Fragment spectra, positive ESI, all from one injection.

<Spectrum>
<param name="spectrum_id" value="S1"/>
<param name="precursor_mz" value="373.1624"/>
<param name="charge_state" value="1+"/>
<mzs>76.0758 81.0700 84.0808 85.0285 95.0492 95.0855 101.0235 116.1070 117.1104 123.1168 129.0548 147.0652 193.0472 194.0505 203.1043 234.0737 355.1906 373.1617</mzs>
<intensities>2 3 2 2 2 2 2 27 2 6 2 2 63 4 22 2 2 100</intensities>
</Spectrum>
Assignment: Ion C19H26NaO6+, likely [M+Na]+ of C19H26O6; structure open. Eluted at 4.2 min.
Peak formulas, by exact mass: 373.1617 C19H26NaO6+ (precursor) | 203.1043 C11H16NaO2+ (loss of C8H10O4) | 193.0472 C8H10NaO4+ (loss of C11H16O2) | 123.1168 C9H15+ | 81.0700 C6H9+

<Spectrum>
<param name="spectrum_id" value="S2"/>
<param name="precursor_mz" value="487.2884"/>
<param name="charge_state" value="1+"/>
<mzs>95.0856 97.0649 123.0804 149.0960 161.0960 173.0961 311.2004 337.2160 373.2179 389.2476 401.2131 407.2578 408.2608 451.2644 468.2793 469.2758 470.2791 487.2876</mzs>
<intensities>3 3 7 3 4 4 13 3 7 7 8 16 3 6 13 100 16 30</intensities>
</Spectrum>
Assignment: Unknown. Eluted at 4.2 min.

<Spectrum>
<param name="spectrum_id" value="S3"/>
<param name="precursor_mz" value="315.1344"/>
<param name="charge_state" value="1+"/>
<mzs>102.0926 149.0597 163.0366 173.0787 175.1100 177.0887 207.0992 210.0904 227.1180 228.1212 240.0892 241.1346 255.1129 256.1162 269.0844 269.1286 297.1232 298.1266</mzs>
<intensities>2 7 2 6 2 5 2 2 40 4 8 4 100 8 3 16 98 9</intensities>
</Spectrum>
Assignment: Ion C17H19N2O4+, likely [M+H]+ of C17H18N2O4; structure open. Eluted at 4.2 min.
Peak formulas, by exact mass: 297.1232 C17H17N2O3+ (loss of H2O) | 269.1286 C16H17N2O2+ (loss of CH2O2) | 255.1129 C15H15N2O2+ (loss of C2H4O2) | 241.1346 C15H17N2O+ (loss of C2H2O3) | 227.1180 C14H15N2O+ (loss of C3H4O3) | 149.0597 C9H9O2+ (loss of C8H10N2O2)

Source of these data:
Organism: Alternaria
Instrument: Q Exactive
Material: fungal culture extract
Time: 3 weeks
Method: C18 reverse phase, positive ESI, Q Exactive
Extract: ethyl acetate
Study: Chemical and Genetic Fungal Diversity
